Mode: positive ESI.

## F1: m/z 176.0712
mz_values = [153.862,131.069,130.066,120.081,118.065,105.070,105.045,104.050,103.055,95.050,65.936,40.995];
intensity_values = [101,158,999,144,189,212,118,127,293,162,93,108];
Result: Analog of Isatin (O=C1Nc2ccccc2C1=O); mass difference +28.0313, +C2H4. Formula C10H9NO2, [M+H]+. The scaffold is a hypothesis. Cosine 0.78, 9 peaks. Energy setting: 90.
Peak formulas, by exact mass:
95.050 C6H7O+ (C4H3NO lost)
103.055 C8H7+ (C2H3NO2 lost)
104.050 C7H6N+ (C3H4O2 lost)
105.070 C8H9+ (C2HNO2 lost)
118.065 C8H8N+ (C2H2O2 lost)
120.081 C8H10N+ (C2O2 lost)
130.066 C9H8N+ (CH2O2 lost)

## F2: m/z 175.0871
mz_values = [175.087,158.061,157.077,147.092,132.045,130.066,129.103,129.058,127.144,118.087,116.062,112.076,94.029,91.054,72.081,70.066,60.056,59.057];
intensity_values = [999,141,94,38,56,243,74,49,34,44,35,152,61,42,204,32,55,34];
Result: Best ion formula, uncertain: C10H11N2O+. Estimated probability 0.59. Energy setting: 30.
Peak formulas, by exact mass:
70.066 C4H8N+
91.054 C7H7+ (C3H4N2O lost)
94.029 C5H4NO+ (C5H7N lost)
116.062 C9H8+•
129.058 C9H7N+•
130.066 C9H8N+ (CH3NO lost)
132.045 C8H6NO+ (C2H5N lost)
147.092 C9H11N2+ (CO lost)
157.077 C10H9N2+ (H2O lost)
158.061 C10H8NO+ (NH3 lost)
175.087 C10H11N2O+ (precursor)

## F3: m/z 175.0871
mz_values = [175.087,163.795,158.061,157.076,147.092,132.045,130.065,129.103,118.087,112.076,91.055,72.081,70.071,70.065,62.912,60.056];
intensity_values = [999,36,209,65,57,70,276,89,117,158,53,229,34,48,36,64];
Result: Best ion formula, uncertain: C10H11N2O+. Estimated probability 0.59. Energy setting: 30.
Peak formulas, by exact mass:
70.065 C4H8N+
91.055 C7H7+ (C3H4N2O lost)
130.065 C9H8N+ (CH3NO lost)
132.045 C8H6NO+ (C2H5N lost)
147.092 C9H11N2+ (CO lost)
157.076 C10H9N2+ (H2O lost)
158.061 C10H8NO+ (NH3 lost)
175.087 C10H11N2O+ (precursor)

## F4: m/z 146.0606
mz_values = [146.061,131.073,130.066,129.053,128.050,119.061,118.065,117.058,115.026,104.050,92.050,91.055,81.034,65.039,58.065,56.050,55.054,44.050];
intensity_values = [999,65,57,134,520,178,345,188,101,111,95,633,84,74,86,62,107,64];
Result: Best ion formula, uncertain: C9H8NO+. May be an in-source fragment. Estimated probability 0.79. Energy setting: 80.
Peak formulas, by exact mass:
65.039 C5H5+ (C4H3NO lost)
81.034 C5H5O+ (C4H3N lost)
91.055 C7H7+ (C2HNO lost)
92.050 C6H6N+ (C3H2O lost)
104.050 C7H6N+ (C2H2O lost)
117.058 C8H7N+•
118.065 C8H8N+ (CO lost)
128.050 C9H6N+ (H2O lost)
146.061 C9H8NO+ (precursor)

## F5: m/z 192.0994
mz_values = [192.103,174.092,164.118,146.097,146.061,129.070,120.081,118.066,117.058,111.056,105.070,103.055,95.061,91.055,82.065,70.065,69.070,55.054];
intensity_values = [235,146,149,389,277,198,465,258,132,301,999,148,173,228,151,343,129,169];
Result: Ion formula C11H14NO2+; adduct and structure open. Estimated probability 0.92. Energy setting: 60.
Peak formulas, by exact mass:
55.054 C4H7+
69.070 C5H9+
70.065 C4H8N+
82.065 C5H8N+
91.055 C7H7+
103.055 C8H7+ (C3H7NO2 lost)
105.070 C8H9+ (C3H5NO2 lost)
117.058 C8H7N+•
118.066 C8H8N+ (C3H6O2 lost)
120.081 C8H10N+ (C3H4O2 lost)
129.070 C10H9+ (CH5NO2 lost)
146.061 C9H8NO+ (C2H6O lost)
146.097 C10H12N+ (CH2O2 lost)
174.092 C11H12NO+ (H2O lost)
192.103 C11H14NO2+ (precursor)

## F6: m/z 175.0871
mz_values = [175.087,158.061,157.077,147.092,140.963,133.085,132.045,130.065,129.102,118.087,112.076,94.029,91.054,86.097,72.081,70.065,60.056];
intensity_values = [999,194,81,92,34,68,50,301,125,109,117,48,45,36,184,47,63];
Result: Best ion formula, uncertain: C10H11N2O+. Estimated probability 0.59. Energy setting: 30.
Peak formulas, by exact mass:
70.065 C4H8N+
91.054 C7H7+ (C3H4N2O lost)
94.029 C5H4NO+ (C5H7N lost)
130.065 C9H8N+ (CH3NO lost)
132.045 C8H6NO+ (C2H5N lost)
147.092 C9H11N2+ (CO lost)
157.077 C10H9N2+ (H2O lost)
158.061 C10H8NO+ (NH3 lost)
175.087 C10H11N2O+ (precursor)

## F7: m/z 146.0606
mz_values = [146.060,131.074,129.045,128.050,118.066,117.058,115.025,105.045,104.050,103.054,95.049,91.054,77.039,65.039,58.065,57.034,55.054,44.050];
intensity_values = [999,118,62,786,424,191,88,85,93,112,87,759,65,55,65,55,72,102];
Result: Best ion formula, uncertain: C9H8NO+. Estimated probability 0.79. Energy setting: 80.
Peak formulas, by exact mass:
57.034 C3H5O+ (C6H3N lost)
65.039 C5H5+ (C4H3NO lost)
77.039 C6H5+ (C3H3NO lost)
91.054 C7H7+ (C2HNO lost)
103.054 C8H7+ (HNCO lost)
104.050 C7H6N+ (C2H2O lost)
117.058 C8H7N+•
118.066 C8H8N+ (CO lost)
128.050 C9H6N+ (H2O lost)
146.060 C9H8NO+ (precursor)

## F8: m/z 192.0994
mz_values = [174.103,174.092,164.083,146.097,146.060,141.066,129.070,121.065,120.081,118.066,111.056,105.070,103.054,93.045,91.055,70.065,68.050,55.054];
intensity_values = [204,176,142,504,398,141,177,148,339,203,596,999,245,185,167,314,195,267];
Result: Ion formula C11H14NO2+; adduct and structure open. Estimated probability 0.92. Energy setting: 60.
Peak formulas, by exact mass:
55.054 C4H7+
68.050 C4H6N+
70.065 C4H8N+
91.055 C7H7+
103.054 C8H7+ (C3H7NO2 lost)
105.070 C8H9+ (C3H5NO2 lost)
118.066 C8H8N+ (C3H6O2 lost)
120.081 C8H10N+ (C3H4O2 lost)
121.065 C8H9O+ (C3H5NO lost)
129.070 C10H9+ (CH5NO2 lost)
146.060 C9H8NO+ (C2H6O lost)
146.097 C10H12N+ (CH2O2 lost)
164.083 C10H12O2+•
174.092 C11H12NO+ (H2O lost)

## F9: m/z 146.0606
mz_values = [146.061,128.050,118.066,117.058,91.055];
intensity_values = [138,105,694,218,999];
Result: Ion formula C9H8NO+; adduct and structure open. Estimated probability 1.00. Energy setting: 80.
Peak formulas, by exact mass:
91.055 C7H7+ (C2HNO lost)
117.058 C8H7N+•
118.066 C8H8N+ (CO lost)
128.050 C9H6N+ (H2O lost)
146.061 C9H8NO+ (precursor)

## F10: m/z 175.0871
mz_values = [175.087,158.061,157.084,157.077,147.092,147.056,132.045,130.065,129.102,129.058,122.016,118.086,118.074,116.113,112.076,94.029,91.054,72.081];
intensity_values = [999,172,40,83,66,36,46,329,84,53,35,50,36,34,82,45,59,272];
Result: Best ion formula, uncertain: C10H11N2O+. Estimated probability 0.59. Energy setting: 30.
Peak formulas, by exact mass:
91.054 C7H7+ (C3H4N2O lost)
94.029 C5H4NO+ (C5H7N lost)
129.058 C9H7N+•
130.065 C9H8N+ (CH3NO lost)
132.045 C8H6NO+ (C2H5N lost)
147.056 C8H7N2O+ (C2H4 lost)
147.092 C9H11N2+ (CO lost)
157.077 C10H9N2+ (H2O lost)
158.061 C10H8NO+ (NH3 lost)
175.087 C10H11N2O+ (precursor)

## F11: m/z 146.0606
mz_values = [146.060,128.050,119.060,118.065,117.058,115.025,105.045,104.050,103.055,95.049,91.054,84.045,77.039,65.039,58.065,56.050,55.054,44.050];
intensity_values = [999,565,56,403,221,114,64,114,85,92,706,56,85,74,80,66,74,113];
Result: Best ion formula, uncertain: C9H8NO+. May be an in-source fragment. Estimated probability 0.79. Energy setting: 80.
Peak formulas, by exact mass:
65.039 C5H5+ (C4H3NO lost)
77.039 C6H5+ (C3H3NO lost)
91.054 C7H7+ (C2HNO lost)
103.055 C8H7+ (HNCO lost)
104.050 C7H6N+ (C2H2O lost)
117.058 C8H7N+•
118.065 C8H8N+ (CO lost)
128.050 C9H6N+ (H2O lost)
146.060 C9H8NO+ (precursor)

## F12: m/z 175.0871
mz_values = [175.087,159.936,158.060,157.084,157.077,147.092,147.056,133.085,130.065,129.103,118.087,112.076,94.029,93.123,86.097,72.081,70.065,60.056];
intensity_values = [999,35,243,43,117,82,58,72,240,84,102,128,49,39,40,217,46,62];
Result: Best ion formula, uncertain: C10H11N2O+. Estimated probability 0.59. Energy setting: 30.
Peak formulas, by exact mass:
70.065 C4H8N+
94.029 C5H4NO+ (C5H7N lost)
130.065 C9H8N+ (CH3NO lost)
147.056 C8H7N2O+ (C2H4 lost)
147.092 C9H11N2+ (CO lost)
157.077 C10H9N2+ (H2O lost)
158.060 C10H8NO+ (NH3 lost)
175.087 C10H11N2O+ (precursor)

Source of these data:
Species: Bacteroides uniformis
Mass spectrometer: Thermo Orbitrap Exploris 480
Medium: tryptic soy broth
Strain: strain G9
Material: culture supernatant
Run details: chromatography: Reversed phase; CORTECS UPLC T3 (50 x 2.1mm, 1.6um); condition: Control; sample source: Human gut bacteria
Title: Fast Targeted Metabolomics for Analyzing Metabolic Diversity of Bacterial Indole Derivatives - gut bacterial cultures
